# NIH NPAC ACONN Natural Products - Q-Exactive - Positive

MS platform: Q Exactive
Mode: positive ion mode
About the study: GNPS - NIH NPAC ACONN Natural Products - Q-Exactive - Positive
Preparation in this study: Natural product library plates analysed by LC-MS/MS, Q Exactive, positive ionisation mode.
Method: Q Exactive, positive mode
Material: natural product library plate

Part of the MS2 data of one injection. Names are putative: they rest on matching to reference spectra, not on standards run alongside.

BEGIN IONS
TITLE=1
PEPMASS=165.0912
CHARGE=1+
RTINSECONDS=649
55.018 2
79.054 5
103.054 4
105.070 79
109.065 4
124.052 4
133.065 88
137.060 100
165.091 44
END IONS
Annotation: Putatively Isoeugenol (C10H12O2, [M+H]+): CC=Cc1ccc(O)c(OC)c1 No standard was run, so an isomer is possible. Belongs to Benzenoids > Phenols.
Fragment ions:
- 165.091 C10H13O2+ precursor
- 137.060 C8H9O2+
- 133.065 C9H9O+
- 109.065 C7H9O+
- 105.070 C8H9+

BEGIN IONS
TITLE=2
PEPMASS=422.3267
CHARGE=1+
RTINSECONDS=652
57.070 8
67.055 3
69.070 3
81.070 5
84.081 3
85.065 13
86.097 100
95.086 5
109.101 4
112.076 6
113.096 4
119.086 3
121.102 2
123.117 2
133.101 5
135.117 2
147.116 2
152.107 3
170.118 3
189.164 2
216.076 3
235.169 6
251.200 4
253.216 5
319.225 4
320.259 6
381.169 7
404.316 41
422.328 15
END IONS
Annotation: The ion is C25H44NO4+.
Fragment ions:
- 422.328 C25H44NO4+ precursor
- 404.316 C25H42NO3+
- 320.259 C20H34NO2+
- 253.216 C16H29O2+
- 235.169 C15H23O2+
- 133.101 C10H13+
- 112.076 C6H10NO+
- 95.086 C7H11+
- 86.097 C5H12N+
- 85.065 C5H9O+
- 81.070 C6H9+
- 57.070 C4H9+

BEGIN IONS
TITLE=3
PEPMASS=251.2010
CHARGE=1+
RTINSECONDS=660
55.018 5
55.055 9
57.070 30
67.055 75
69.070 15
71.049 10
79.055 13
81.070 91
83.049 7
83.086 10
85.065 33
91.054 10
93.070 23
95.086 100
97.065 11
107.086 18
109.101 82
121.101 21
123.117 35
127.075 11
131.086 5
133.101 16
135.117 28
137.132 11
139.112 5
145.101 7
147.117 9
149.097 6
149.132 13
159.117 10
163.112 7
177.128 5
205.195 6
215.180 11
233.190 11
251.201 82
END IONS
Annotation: The ion is C16H27O2+. Class: Fatty Acyls.
Fragment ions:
- 251.201 C16H27O2+ precursor
- 233.190 C16H25O+
- 215.180 C16H23+
- 205.195 C15H25+
- 177.128 C12H17O+
- 163.112 C11H15O+
- 149.132 C11H17+
- 149.097 C10H13O+
- 147.117 C11H15+
- 139.112 C9H15O+
- 137.132 C10H17+
- 135.117 C10H15+
- 133.101 C10H13+
- 131.086 C10H11+
- 127.075 C7H11O2+
- 123.117 C9H15+
- 121.101 C9H13+
- 109.101 C8H13+
- 107.086 C8H11+
- 97.065 C6H9O+
- 95.086 C7H11+
- 93.070 C7H9+
- 91.054 C7H7+
- 85.065 C5H9O+
- 83.086 C6H11+
- 83.049 C5H7O+
- 81.070 C6H9+
- 79.055 C6H7+
- 71.049 C4H7O+
- 69.070 C5H9+
- 67.055 C5H7+
- 57.070 C4H9+
- 55.055 C4H7+
- 55.018 C3H3O+

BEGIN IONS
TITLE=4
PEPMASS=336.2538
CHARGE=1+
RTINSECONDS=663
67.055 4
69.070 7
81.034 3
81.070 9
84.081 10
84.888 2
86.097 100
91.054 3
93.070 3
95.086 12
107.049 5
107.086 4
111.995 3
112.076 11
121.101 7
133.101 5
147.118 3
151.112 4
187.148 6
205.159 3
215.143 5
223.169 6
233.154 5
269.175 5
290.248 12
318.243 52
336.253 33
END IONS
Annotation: The ion is C20H34NO3+.
Fragment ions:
- 336.253 C20H34NO3+ precursor
- 318.243 C20H32NO2+
- 290.248 C19H32NO+
- 233.154 C15H21O2+
- 223.169 C14H23O2+
- 187.148 C14H19+
- 151.112 C10H15O+
- 133.101 C10H13+
- 121.101 C9H13+
- 112.076 C6H10NO+
- 107.049 C7H7O+
- 95.086 C7H11+
- 86.097 C5H12N+
- 84.081 C5H10N+
- 81.070 C6H9+
- 69.070 C5H9+
- 67.055 C5H7+

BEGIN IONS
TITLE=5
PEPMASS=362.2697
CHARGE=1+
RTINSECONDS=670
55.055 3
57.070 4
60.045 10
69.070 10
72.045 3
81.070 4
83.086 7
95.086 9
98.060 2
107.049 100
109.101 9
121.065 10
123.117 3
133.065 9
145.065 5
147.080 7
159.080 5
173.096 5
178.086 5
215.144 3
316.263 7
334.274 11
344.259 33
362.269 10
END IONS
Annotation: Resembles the [M+H]+ spectrum of 4-[(E)-3-Hydroxy-8,10-dimethyl-2-(methylamino)dodec-6-enyl]phenol (CCC(C)CC(C)C=CCCC(O)C(Cc1ccc(O)cc1)NC, m/z 334.2741); the precursor differs by +CO. Ion C22H36NO3+, neutral C22H35NO3. The formula is firmer than the structure.
Fragment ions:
- 362.269 C22H36NO3+ precursor
- 344.259 C22H34NO2+
- 334.274 C21H36NO2+
- 316.263 C21H34NO+
- 178.086 C10H12NO2+
- 173.096 C12H13O+
- 159.080 C11H11O+
- 147.080 C10H11O+
- 145.065 C10H9O+
- 133.065 C9H9O+
- 123.117 C9H15+
- 121.065 C8H9O+
- 109.101 C8H13+
- 107.049 C7H7O+
- 98.060 C5H8NO+
- 95.086 C7H11+
- 83.086 C6H11+
- 81.070 C6H9+
- 72.045 C3H6NO+
- 69.070 C5H9+
- 57.070 C4H9+
- 55.055 C4H7+

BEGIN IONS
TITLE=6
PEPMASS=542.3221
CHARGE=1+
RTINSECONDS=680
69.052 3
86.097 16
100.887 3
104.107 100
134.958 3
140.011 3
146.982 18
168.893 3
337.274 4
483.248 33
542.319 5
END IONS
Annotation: Ion C26H50NNaO7P+, likely [M+Na]+ of C26H50NO7P; structure open. Class: Glycerophospholipids.
Fragment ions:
- 542.319 C26H50NNaO7P+ precursor
- 483.248 C23H41NaO7P+
- 146.982 C2H5NaO4P+
- 104.107 C5H14NO+
- 86.097 C5H12N+

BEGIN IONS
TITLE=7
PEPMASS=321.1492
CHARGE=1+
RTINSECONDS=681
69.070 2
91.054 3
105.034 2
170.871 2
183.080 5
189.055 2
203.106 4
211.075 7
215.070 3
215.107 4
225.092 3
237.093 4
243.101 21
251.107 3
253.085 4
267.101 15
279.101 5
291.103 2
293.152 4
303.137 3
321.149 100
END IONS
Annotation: The ion is C21H21O3+.
Fragment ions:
- 321.149 C21H21O3+ precursor
- 303.137 C21H19O2+
- 291.103 C19H15O3+
- 279.101 C18H15O3+
- 267.101 C17H15O3+
- 253.085 C16H13O3+
- 251.107 C17H15O2+
- 243.101 C15H15O3+
- 225.092 C15H13O2+
- 215.107 C14H15O2+
- 215.070 C13H11O3+
- 211.075 C14H11O2+
- 203.106 C13H15O2+
- 189.055 C11H9O3+
- 183.080 C13H11O+
- 105.034 C7H5O+
- 91.054 C7H7+
- 69.070 C5H9+

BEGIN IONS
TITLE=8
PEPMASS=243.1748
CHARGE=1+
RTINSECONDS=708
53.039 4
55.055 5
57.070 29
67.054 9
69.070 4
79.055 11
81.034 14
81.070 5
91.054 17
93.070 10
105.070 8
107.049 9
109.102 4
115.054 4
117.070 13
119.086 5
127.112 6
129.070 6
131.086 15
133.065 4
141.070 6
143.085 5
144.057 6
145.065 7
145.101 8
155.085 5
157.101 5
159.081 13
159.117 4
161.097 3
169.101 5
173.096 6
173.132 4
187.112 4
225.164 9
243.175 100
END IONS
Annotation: The ion is C17H23O+.
Fragment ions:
- 243.175 C17H23O+ precursor
- 225.164 C17H21+
- 187.112 C13H15O+
- 173.132 C13H17+
- 173.096 C12H13O+
- 169.101 C13H13+
- 161.097 C11H13O+
- 159.117 C12H15+
- 159.081 C11H11O+
- 157.101 C12H13+
- 155.085 C12H11+
- 145.101 C11H13+
- 145.065 C10H9O+
- 144.057 C10H8O+•
- 143.085 C11H11+
- 141.070 C11H9+
- 133.065 C9H9O+
- 131.086 C10H11+
- 129.070 C10H9+
- 127.112 C8H15O+
- 119.086 C9H11+
- 117.070 C9H9+
- 115.054 C9H7+
- 109.102 C8H13+
- 107.049 C7H7O+
- 105.070 C8H9+
- 93.070 C7H9+
- 91.054 C7H7+
- 81.070 C6H9+
- 81.034 C5H5O+
- 79.055 C6H7+
- 69.070 C5H9+
- 67.054 C5H7+
- 57.070 C4H9+
- 55.055 C4H7+
- 53.039 C4H5+

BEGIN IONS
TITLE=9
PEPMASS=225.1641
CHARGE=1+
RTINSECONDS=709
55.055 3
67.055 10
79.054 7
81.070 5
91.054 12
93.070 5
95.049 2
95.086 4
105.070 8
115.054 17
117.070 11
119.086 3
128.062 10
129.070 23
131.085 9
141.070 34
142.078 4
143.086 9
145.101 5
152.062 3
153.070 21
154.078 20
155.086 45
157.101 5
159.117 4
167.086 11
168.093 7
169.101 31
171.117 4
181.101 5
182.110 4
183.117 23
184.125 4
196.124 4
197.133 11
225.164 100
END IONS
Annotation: The ion is C17H21+.
Fragment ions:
- 225.164 C17H21+ precursor
- 197.133 C15H17+
- 183.117 C14H15+
- 181.101 C14H13+
- 171.117 C13H15+
- 169.101 C13H13+
- 168.093 C13H12+•
- 167.086 C13H11+
- 159.117 C12H15+
- 157.101 C12H13+
- 155.086 C12H11+
- 154.078 C12H10+•
- 153.070 C12H9+
- 145.101 C11H13+
- 143.086 C11H11+
- 141.070 C11H9+
- 131.085 C10H11+
- 129.070 C10H9+
- 128.062 C10H8+•
- 119.086 C9H11+
- 117.070 C9H9+
- 115.054 C9H7+
- 105.070 C8H9+
- 95.086 C7H11+
- 93.070 C7H9+
- 91.054 C7H7+
- 81.070 C6H9+
- 79.054 C6H7+
- 67.055 C5H7+
- 55.055 C4H7+

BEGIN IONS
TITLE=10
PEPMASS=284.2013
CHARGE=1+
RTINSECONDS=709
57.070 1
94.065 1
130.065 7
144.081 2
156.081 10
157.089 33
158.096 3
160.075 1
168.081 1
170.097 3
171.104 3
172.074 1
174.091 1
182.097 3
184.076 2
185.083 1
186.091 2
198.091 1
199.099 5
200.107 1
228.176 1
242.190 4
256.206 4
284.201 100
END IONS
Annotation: The ion is C19H26NO+.
Fragment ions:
- 284.201 C19H26NO+ precursor
- 256.206 C18H26N+
- 242.190 C17H24N+
- 200.107 C13H14NO+
- 199.099 C13H13NO+•
- 186.091 C12H12NO+
- 184.076 C12H10NO+
- 182.097 C13H12N+
- 170.097 C12H12N+
- 168.081 C12H10N+
- 158.096 C11H12N+
- 157.089 C11H11N+•
- 156.081 C11H10N+
- 144.081 C10H10N+
- 130.065 C9H8N+

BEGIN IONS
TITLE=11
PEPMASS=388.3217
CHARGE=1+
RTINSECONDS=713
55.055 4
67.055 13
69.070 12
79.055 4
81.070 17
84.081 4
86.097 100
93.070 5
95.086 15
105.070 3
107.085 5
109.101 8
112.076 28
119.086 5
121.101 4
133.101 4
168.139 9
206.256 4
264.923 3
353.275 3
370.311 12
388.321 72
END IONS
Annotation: The ion is C25H42NO2+.
Fragment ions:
- 388.321 C25H42NO2+ precursor
- 370.311 C25H40NO+
- 168.139 C10H18NO+
- 133.101 C10H13+
- 119.086 C9H11+
- 112.076 C6H10NO+
- 109.101 C8H13+
- 107.085 C8H11+
- 95.086 C7H11+
- 93.070 C7H9+
- 86.097 C5H12N+
- 81.070 C6H9+
- 69.070 C5H9+
- 67.055 C5H7+

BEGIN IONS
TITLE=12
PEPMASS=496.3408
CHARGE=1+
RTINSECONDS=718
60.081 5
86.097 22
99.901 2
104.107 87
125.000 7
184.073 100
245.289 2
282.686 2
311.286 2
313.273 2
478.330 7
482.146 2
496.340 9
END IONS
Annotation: Level 3: LPC 16:0 | C24H50NO7P | [M+H]+. The spectrum gives chain length, not branching or attachment site.
Fragment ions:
- 496.340 C24H51NO7P+ precursor
- 478.330 C24H49NO6P+
- 184.073 C5H15NO4P+
- 125.000 C2H6O4P+
- 104.107 C5H14NO+
- 86.097 C5H12N+
- 60.081 C3H10N+

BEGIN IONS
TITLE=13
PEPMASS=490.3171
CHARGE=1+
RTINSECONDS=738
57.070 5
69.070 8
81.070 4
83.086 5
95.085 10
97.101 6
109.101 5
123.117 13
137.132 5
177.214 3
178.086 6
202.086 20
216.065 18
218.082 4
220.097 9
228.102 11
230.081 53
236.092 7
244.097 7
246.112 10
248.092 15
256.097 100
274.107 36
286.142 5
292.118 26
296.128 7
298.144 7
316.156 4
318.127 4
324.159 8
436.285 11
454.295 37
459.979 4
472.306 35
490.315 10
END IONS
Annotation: Level 3: C28H43NO6 | [M+H]+ | CCC(C)CC(C)C=C(C)C1OC(c2c(O)c(C3(O)CCC(=O)CC3O)cn(C)c2=O)CCC1C or isomer. Compound class: Lipids and lipid-like molecules > Prenol lipids.
Fragment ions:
- 490.315 C28H44NO6+ precursor
- 472.306 C28H42NO5+
- 454.295 C28H40NO4+
- 436.285 C28H38NO3+
- 292.118 C15H18NO5+
- 274.107 C15H16NO4+
- 256.097 C15H14NO3+
- 248.092 C13H14NO4+
- 246.112 C14H16NO3+
- 244.097 C14H14NO3+
- 236.092 C12H14NO4+
- 230.081 C13H12NO3+
- 228.102 C14H14NO2+
- 220.097 C12H14NO3+
- 218.082 C12H12NO3+
- 216.065 C12H10NO3+
- 202.086 C12H12NO2+
- 178.086 C10H12NO2+
- 123.117 C9H15+
- 109.101 C8H13+

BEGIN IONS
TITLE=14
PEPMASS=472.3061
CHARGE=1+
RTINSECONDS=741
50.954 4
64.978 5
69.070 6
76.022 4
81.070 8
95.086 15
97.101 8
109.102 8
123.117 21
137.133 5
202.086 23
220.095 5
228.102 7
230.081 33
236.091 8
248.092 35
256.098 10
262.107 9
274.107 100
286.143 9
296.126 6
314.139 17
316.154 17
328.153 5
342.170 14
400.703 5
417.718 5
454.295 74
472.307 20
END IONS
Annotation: The ion is C28H42NO5+. Class: Prenol lipids.
Fragment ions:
- 472.307 C28H42NO5+ precursor
- 454.295 C28H40NO4+
- 342.170 C20H24NO4+
- 316.154 C18H22NO4+
- 314.139 C18H20NO4+
- 286.143 C17H20NO3+
- 274.107 C15H16NO4+
- 262.107 C14H16NO4+
- 256.098 C15H14NO3+
- 248.092 C13H14NO4+
- 236.091 C12H14NO4+
- 230.081 C13H12NO3+
- 228.102 C14H14NO2+
- 202.086 C12H12NO2+
- 137.133 C10H17+
- 123.117 C9H15+
- 109.102 C8H13+
- 97.101 C7H13+
- 95.086 C7H11+
- 81.070 C6H9+
- 69.070 C5H9+

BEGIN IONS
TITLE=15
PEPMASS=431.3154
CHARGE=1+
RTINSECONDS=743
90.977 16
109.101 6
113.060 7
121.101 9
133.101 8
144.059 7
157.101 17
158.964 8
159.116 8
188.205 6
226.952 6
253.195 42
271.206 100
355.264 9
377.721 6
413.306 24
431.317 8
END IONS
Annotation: The ion is C27H43O4+. Class: Steroids and steroid derivatives.
Fragment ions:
- 431.317 C27H43O4+ precursor
- 413.306 C27H41O3+
- 271.206 C19H27O+
- 253.195 C19H25+
- 159.116 C12H15+
- 157.101 C12H13+
- 133.101 C10H13+
- 121.101 C9H13+
- 113.060 C6H9O2+
- 109.101 C8H13+

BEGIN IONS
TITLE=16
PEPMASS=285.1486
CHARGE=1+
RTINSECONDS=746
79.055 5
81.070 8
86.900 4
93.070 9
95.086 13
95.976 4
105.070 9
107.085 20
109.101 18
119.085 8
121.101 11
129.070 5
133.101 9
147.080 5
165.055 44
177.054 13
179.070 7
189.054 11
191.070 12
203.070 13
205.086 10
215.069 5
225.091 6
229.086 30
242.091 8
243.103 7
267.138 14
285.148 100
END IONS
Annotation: The ion is C18H21O3+.
Fragment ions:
- 285.148 C18H21O3+ precursor
- 267.138 C18H19O2+
- 229.086 C14H13O3+
- 225.091 C15H13O2+
- 205.086 C12H13O3+
- 203.070 C12H11O3+
- 191.070 C11H11O3+
- 189.054 C11H9O3+
- 179.070 C10H11O3+
- 177.054 C10H9O3+
- 165.055 C9H9O3+
- 147.080 C10H11O+
- 133.101 C10H13+
- 129.070 C10H9+
- 121.101 C9H13+
- 119.085 C9H11+
- 109.101 C8H13+
- 107.085 C8H11+
- 105.070 C8H9+
- 95.086 C7H11+
- 93.070 C7H9+
- 81.070 C6H9+
- 79.055 C6H7+

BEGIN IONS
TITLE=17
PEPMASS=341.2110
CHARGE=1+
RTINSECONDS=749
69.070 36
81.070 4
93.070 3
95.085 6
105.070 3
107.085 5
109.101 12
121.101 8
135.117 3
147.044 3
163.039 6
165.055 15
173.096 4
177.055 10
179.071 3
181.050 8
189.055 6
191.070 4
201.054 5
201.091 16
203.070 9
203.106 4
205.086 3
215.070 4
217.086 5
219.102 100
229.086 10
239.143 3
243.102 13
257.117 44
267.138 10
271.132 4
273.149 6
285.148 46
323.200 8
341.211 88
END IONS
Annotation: The ion is C22H29O3+.
Fragment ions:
- 341.211 C22H29O3+ precursor
- 323.200 C22H27O2+
- 285.148 C18H21O3+
- 273.149 C17H21O3+
- 271.132 C17H19O3+
- 267.138 C18H19O2+
- 257.117 C16H17O3+
- 243.102 C15H15O3+
- 229.086 C14H13O3+
- 219.102 C13H15O3+
- 217.086 C13H13O3+
- 203.106 C13H15O2+
- 203.070 C12H11O3+
- 201.091 C13H13O2+
- 201.054 C12H9O3+
- 191.070 C11H11O3+
- 189.055 C11H9O3+
- 177.055 C10H9O3+
- 165.055 C9H9O3+
- 163.039 C9H7O3+
- 121.101 C9H13+
- 109.101 C8H13+
- 107.085 C8H11+
- 95.085 C7H11+
- 81.070 C6H9+
- 69.070 C5H9+

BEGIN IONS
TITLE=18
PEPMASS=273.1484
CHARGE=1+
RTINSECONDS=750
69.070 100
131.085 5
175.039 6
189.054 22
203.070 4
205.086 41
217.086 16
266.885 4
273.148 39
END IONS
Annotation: The ion is C17H21O3+.
Fragment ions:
- 273.148 C17H21O3+ precursor
- 217.086 C13H13O3+
- 205.086 C12H13O3+
- 203.070 C12H11O3+
- 189.054 C11H9O3+
- 175.039 C10H7O3+
- 131.085 C10H11+
- 69.070 C5H9+
